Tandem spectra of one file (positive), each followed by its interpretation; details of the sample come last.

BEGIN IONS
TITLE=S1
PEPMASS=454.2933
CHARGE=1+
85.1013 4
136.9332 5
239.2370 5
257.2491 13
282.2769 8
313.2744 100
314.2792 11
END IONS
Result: Fragments are those of a lysophosphatidylethanolamine. Mass fits LPE 16:0, C21H44NO7P, as [M+H]+. Retention time: 6.9 min.
Peak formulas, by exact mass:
85.1013 C6H13+
239.2370 C16H31O+
313.2744 C19H37O3+ (C2H8NO4P lost)

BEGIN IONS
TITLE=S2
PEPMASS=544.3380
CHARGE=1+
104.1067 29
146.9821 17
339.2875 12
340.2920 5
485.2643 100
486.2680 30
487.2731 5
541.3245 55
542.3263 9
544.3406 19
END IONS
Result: Likely formula C26H52NO7P ([M+Na]+, ion C26H52NNaO7P+). Class: Glycerophospholipids. Retention time: 7.2 min.
Peak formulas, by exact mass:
104.1067 C5H14NO+
146.9821 C2H5NaO4P+
339.2875 C19H40NaO3+
485.2643 C23H43NaO7P+ (C3H9N lost)
544.3406 C26H52NNaO7P+ (precursor)

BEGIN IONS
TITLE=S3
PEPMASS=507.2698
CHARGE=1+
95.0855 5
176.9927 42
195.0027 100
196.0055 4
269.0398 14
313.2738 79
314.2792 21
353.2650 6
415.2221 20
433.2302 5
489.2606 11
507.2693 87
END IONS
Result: [M+Na]+ of LPG 16:0, C22H45O9P. Retention time: 7.1 min.
Peak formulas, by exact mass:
95.0855 C7H11+
176.9927 C3H7NaO5P+
195.0027 C3H9NaO6P+
269.0398 C6H15NaO8P+
313.2738 C19H37O3+ (C3H8NaO6P lost)
353.2650 C19H38NaO4+ (C3H7O5P lost)
415.2221 C19H37NaO6P+ (C3H8O3 lost)
489.2606 C22H43NaO8P+ (H2O lost)
507.2693 C22H45NaO9P+ (precursor)

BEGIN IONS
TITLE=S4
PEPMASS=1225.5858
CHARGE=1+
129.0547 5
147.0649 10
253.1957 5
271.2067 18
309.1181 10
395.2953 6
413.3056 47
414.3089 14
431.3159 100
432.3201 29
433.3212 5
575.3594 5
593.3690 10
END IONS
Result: C57H92O28, [M+H]+, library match (level 2). SMILES CC12CCC(OC3OC(CO)C(OC4OC(C)C(O)C(O)C4O)C(O)C3OC3OC(CO)C(O)C(OC4OC(CO)C(O)C(O)C4O)C3O)CC1=CCC1C2CCC2(C)C1CC1OC3(CCC(C)(COC4OC(CO)C(O)C(O)C4O)O3)C(C)C12 Isomers are not excluded. Compound class: Steroids and steroid derivatives. Retention time: 4.9 min.
Peak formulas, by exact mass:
129.0547 C6H9O3+
147.0649 C6H11O4+
253.1957 C19H25+
309.1181 C12H21O9+
395.2953 C27H39O2+
413.3056 C27H41O3+
431.3159 C27H43O4+

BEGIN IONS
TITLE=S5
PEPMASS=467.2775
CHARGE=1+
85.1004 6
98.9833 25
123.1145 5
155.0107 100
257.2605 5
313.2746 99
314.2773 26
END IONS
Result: Composition C22H44O8P+; not identified further. Class: Glycerophospholipids. Retention time: 7.2 min.
Peak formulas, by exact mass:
85.1004 C6H13+
98.9833 H4O4P+
155.0107 C3H8O5P+
313.2746 C19H37O3+ (C3H7O5P lost)

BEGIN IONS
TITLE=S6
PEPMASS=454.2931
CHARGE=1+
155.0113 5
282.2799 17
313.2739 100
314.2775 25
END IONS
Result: lysophosphatidylethanolamine; LPE 16:0; C21H44NO7P; [M+H]+. Retention time: 7.0 min.
Peak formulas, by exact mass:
155.0113 C3H8O5P+
282.2799 C18H36NO+ (C3H9O6P lost)
313.2739 C19H37O3+ (C2H8NO4P lost)

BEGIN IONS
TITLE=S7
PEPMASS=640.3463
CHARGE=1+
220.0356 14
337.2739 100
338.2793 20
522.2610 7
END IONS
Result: Composition C29H55NO12P+; not identified further. Class: Glycerophospholipids. Retention time: 6.6 min.
Peak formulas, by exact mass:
220.0356 C11H8O5+•
337.2739 C21H37O3+
522.2610 C27H41NO7P+ (C2H14O5 lost)

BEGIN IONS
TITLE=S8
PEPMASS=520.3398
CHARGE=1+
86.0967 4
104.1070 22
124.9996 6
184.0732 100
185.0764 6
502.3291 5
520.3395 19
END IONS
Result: [M+H]+ of LPC 18:2, C26H50NO7P (rule-based lipid annotation). Retention time: 6.8 min.
Peak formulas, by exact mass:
86.0967 C5H12N+
104.1070 C5H14NO+
124.9996 C2H6O4P+
184.0732 C5H15NO4P+
502.3291 C26H49NO6P+ (H2O lost)
520.3395 C26H51NO7P+ (precursor)

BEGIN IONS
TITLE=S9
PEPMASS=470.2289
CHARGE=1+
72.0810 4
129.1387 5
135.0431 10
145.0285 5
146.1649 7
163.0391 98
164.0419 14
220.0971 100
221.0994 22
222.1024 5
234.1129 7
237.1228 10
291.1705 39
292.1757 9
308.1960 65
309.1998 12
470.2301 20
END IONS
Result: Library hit: Di-caffeoyl-spermidine; C25H31N3O6; [M+H]+; O=C(C=Cc1ccc(O)c(O)c1)NCCCCNCCCNC(=O)C=Cc1ccc(O)c(O)c1. A positional isomer or stereoisomer could give the same spectrum. Retention time: 3.5 min.
Peak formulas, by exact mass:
129.1387 C7H17N2+
146.1649 C7H20N3+
163.0391 C9H7O3+ caffeoyl acylium
220.0971 C12H14NO3+ (piece *CCCNC(=O)C=Cc1ccc(O)c(O)c1)
234.1129 C13H16NO3+ (piece *CCCCNC(=O)C=Cc1ccc(O)c(O)c1)
291.1705 C16H23N2O3+ (C9H9NO3 lost)
308.1960 C16H26N3O3+ (C9H6O3 lost)
470.2301 C25H32N3O6+ (precursor)

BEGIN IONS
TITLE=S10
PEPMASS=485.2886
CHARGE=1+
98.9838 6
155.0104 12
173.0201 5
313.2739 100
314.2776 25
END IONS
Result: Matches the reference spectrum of LPG 16:0: C22H45O9P, ion [M+H]+. Class: lysophosphatidylglycerol. Retention time: 7.1 min.
Peak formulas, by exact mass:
155.0104 C3H8O5P+
173.0201 C3H10O6P+
313.2739 C19H37O3+ (C3H9O6P lost)

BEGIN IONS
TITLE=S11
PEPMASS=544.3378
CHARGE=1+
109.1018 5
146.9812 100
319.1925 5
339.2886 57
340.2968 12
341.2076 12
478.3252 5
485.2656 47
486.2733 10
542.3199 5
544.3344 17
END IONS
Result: Likely formula C26H52NO7P ([M+Na]+, ion C26H52NNaO7P+). Class: Glycerophospholipids. Retention time: 7.1 min.
Peak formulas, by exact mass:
109.1018 C8H13+
146.9812 C2H5NaO4P+
339.2886 C21H39O3+
341.2076 C15H34O6P+
478.3252 C22H50NNaO6P+ (C4H2O lost)
485.2656 C23H43NaO7P+ (C3H9N lost)
544.3344 C26H52NNaO7P+ (precursor)

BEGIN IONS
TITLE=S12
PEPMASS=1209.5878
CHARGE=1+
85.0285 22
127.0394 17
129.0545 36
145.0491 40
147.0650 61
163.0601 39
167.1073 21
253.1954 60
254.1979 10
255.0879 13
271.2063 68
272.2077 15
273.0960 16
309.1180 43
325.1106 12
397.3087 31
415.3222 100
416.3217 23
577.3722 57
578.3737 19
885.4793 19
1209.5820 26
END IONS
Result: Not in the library, but it fragments like Pseudoprotogracillin (CC1=C(CCC(C)COC2OC(CO)C(O)C(O)C2O)OC2CC3C4CC=C5CC(OC6OC(CO)C(O)C(OC7OC(CO)C(O)C(O)C7O)C6OC6OC(C)C(O)C(O)C6O)CCC5(C)C4CCC3(C)C12) offset by +162.0528 = +C6H10O5. (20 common, 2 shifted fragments) So [M+H]+ of C57H92O27. The link is tentative. Retention time: 4.6 min.
Peak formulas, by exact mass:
85.0285 C4H5O2+
127.0394 C6H7O3+
129.0545 C6H9O3+
145.0491 C6H9O4+
147.0650 C6H11O4+
163.0601 C6H11O5+
167.1073 C10H15O2+
253.1954 C19H25+
271.2063 C19H27O+
273.0960 C12H17O7+
309.1180 C12H21O9+
397.3087 C27H41O2+
415.3222 C27H43O3+
1209.5820 C57H93O27+ (precursor)

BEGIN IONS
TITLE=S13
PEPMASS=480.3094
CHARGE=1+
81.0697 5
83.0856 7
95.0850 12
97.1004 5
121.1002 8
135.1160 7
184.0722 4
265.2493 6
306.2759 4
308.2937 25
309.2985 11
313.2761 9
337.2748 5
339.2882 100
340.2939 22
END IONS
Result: Lipid: LPE 18:1 (C23H46NO7P, [M+H]+). Retention time: 7.1 min.
Peak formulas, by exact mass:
81.0697 C6H9+
83.0856 C6H11+
95.0850 C7H11+
97.1004 C7H13+
121.1002 C9H13+
135.1160 C10H15+
308.2937 C20H38NO+ (C3H9O6P lost)
337.2748 C21H37O3+ (C2H10NO4P lost)
339.2882 C21H39O3+ (C2H8NO4P lost)

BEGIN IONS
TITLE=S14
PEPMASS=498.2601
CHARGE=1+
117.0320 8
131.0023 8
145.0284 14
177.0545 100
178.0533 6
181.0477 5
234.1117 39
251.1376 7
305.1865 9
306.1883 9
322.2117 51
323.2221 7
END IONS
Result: [M+H]+ of Di-feruloyl-spermidine (C27H35N3O6); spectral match. COc1cc(C=CC(=O)NCCCCNCCCNC(=O)C=Cc2ccc(O)c(OC)c2)ccc1O. Retention time: 4.0 min.
Peak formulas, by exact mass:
145.0284 C9H5O2+
177.0545 C10H9O3+ feruloyl acylium
234.1117 C13H16NO3+ (piece *CCCNC(=O)C=Cc1ccc(O)c(OC)c1)
305.1865 C17H25N2O3+ (C10H11NO3 lost)
322.2117 C17H28N3O3+ (C10H8O3 lost)
323.2221 C19H31O4+ (C8H5N3O2 lost)

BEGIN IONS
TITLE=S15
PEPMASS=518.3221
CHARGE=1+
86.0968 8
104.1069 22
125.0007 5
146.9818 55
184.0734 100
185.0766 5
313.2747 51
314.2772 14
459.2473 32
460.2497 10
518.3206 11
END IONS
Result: Composition C24H50NNaO7P+; not identified further. Class: Glycerophospholipids. Retention time: 6.9 min.
Peak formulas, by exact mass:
86.0968 C5H12N+
104.1069 C5H14NO+
146.9818 C2H5NaO4P+
313.2747 C19H37O3+
459.2473 C21H41NaO7P+ (C3H9N lost)
518.3206 C24H50NNaO7P+ (precursor)

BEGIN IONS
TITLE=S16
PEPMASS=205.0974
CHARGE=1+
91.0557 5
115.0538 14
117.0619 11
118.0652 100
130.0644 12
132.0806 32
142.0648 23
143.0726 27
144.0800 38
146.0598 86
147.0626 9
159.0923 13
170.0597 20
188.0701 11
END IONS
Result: [M+H]+, C11H12N2O2, NC(Cc1c[nH]c2ccccc12)C(=O)O, Tryptophan [level 2]. Class: Organoheterocyclic compounds > Indoles and derivatives. Retention time: 1.2 min.
Peak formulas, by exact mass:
115.0538 C9H7+ (C2H6N2O2 lost)
118.0652 C8H8N+ (piece *c1c[nH]c2ccccc12)
130.0644 C9H8N+ indolylmethyl (quinolinium)
132.0806 C9H10N+ (piece *Cc1c[nH]c2ccccc12)
142.0648 C10H8N+ (CH5NO2 lost)
143.0726 C10H9N+•
144.0800 C10H10N+ (CH3NO2 lost)
146.0598 C9H8NO+ (C2H5NO lost)
159.0923 C10H11N2+ tryptophan immonium
170.0597 C11H8NO+ (H2O + NH3 lost)
188.0701 C11H10NO2+ (NH3 lost)

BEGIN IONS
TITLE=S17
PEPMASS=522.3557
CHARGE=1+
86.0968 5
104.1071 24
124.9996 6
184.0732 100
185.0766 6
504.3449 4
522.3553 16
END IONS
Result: Lipid: LPC 18:1 (C26H52NO7P, [M+H]+). The chain is known only by its carbons and double bonds. Retention time: 7.2 min.
Peak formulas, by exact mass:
86.0968 C5H12N+
104.1071 C5H14NO+
124.9996 C2H6O4P+
184.0732 C5H15NO4P+
504.3449 C26H51NO6P+ (H2O lost)
522.3553 C26H53NO7P+ (precursor)

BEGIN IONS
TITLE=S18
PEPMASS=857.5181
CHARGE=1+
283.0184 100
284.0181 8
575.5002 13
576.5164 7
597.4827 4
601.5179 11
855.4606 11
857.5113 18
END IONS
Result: Likely formula C43H79O13P ([M+Na]+, ion C43H79NaO13P+). Class: Glycerophospholipids. Retention time: 7.6 min.
Peak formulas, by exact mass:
283.0184 C6H13NaO9P+
575.5002 C35H68NaO4+
857.5113 C43H79NaO13P+ (precursor)

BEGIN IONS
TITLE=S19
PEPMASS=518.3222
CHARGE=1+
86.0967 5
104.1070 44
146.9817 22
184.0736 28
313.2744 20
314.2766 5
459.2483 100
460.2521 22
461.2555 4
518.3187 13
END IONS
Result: Level 3: C24H50NO7P | [M+Na]+ | LPC 16:0 or isomer. The spectrum gives chain length, not branching or attachment site. Class: lysophosphatidylcholine. Retention time: 7.1 min.
Peak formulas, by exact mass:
86.0967 C5H12N+
104.1070 C5H14NO+
146.9817 C2H5NaO4P+
313.2744 C19H37O3+
459.2483 C21H41NaO7P+ (C3H9N lost)
518.3187 C24H50NNaO7P+ (precursor)

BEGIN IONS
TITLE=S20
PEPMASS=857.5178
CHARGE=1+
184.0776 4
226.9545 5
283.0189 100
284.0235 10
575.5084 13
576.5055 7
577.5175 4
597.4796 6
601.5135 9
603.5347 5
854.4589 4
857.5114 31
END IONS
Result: Likely formula C43H79O13P ([M+Na]+, ion C43H79NaO13P+). Class: Glycerophospholipids. Retention time: 7.4 min.
Peak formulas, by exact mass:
283.0189 C6H13NaO9P+
603.5347 C39H71O4+
857.5114 C43H79NaO13P+ (precursor)

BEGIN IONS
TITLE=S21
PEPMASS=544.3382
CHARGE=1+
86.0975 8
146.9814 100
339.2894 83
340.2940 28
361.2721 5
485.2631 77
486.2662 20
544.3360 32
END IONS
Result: Likely formula C26H52NO7P ([M+Na]+, ion C26H52NNaO7P+). Class: Glycerophospholipids. Retention time: 7.1 min.
Peak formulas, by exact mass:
146.9814 C2H5NaO4P+
339.2894 C21H39O3+
485.2631 C23H43NaO7P+ (C3H9N lost)
544.3360 C26H52NNaO7P+ (precursor)

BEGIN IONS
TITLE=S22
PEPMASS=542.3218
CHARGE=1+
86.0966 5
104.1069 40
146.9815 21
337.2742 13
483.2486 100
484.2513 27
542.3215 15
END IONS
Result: Likely formula C26H50NO7P ([M+Na]+, ion C26H50NNaO7P+). Class: Glycerophospholipids. Retention time: 6.9 min.
Peak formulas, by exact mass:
86.0966 C5H12N+
104.1069 C5H14NO+
146.9815 C2H5NaO4P+
337.2742 C21H37O3+
483.2486 C23H41NaO7P+ (C3H9N lost)
542.3215 C26H50NNaO7P+ (precursor)

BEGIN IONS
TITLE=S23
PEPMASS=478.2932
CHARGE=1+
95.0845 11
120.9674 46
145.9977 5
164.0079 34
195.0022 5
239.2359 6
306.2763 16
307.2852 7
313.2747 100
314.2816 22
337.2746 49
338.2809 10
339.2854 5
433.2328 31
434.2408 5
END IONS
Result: LPE 18:2, C23H44NO7P, [M+H]+; lysophosphatidylethanolamine by its class-specific fragments. Retention time: 6.9 min.
Peak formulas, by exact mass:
95.0845 C7H11+
239.2359 C16H31O+
313.2747 C19H37O3+ (C4H8NO4P lost)
337.2746 C21H37O3+ (C2H8NO4P lost)

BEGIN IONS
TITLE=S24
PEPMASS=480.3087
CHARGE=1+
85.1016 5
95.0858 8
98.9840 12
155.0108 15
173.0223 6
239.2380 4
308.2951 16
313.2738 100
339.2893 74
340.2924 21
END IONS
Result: [M+H]+ of LPE 18:1, C23H46NO7P (rule-based lipid annotation). Double-bond position and branching are not determined. Retention time: 7.2 min.
Peak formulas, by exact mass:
85.1016 C6H13+
95.0858 C7H11+
98.9840 H4O4P+
155.0108 C3H8O5P+
308.2951 C20H38NO+ (C3H9O6P lost)
313.2738 C19H37O3+ (C4H10NO4P lost)
339.2893 C21H39O3+ (C2H8NO4P lost)

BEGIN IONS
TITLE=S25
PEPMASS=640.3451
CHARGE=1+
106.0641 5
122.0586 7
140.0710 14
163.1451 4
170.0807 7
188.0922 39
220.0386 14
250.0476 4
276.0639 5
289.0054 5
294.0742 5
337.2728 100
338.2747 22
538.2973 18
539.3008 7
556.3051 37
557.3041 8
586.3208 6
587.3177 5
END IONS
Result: Likely formula C29H54NO12P ([M+H]+, ion C29H55NO12P+). Class: Glycerophospholipids. Retention time: 6.7 min.
Peak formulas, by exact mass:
140.0710 C7H10NO2+
170.0807 C8H12NO3+
188.0922 C8H14NO4+
250.0476 C8H13NO6P+
276.0639 C10H15NO6P+
294.0742 C10H17NO7P+
337.2728 C21H37O3+
538.2973 C21H49NO12P+ (C8H6 lost)
556.3051 C28H47NO8P+ (CH8O4 lost)
587.3177 C26H52O12P+ (C3H3N lost)
Structure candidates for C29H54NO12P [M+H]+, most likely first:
0.44 CCCCCC=CCC=CCCCCCCCC(=O)OCC(O)COP(=O)(O)OCCNCC1(O)OCC(O)C(O)C1O
0.27 CCCCCC=CCC=CCCCCCCCC(=O)OC(CO)COP(=O)(O)OCCNCC1(O)OCC(O)C(O)C1O
0.06 Hexosyl LPE 18:2, CCCCCC=CCC=CCCCCCCCC(=O)OC(CO)COP(=O)(O)OCCNC1OC(CO)C(O)C(O)C1O
0.23 other

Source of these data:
Source given for the study: food metagenome
Instrument: maXis
Study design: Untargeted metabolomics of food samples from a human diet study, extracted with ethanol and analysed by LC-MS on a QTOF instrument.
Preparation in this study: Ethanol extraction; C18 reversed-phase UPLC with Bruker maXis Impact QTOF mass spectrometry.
Material: food
Extract: ethanol
Method: C18 RP-UPLC, Bruker maXis Impact QTOF
Data set: ONR - Human Diet - QTOF
MassIVE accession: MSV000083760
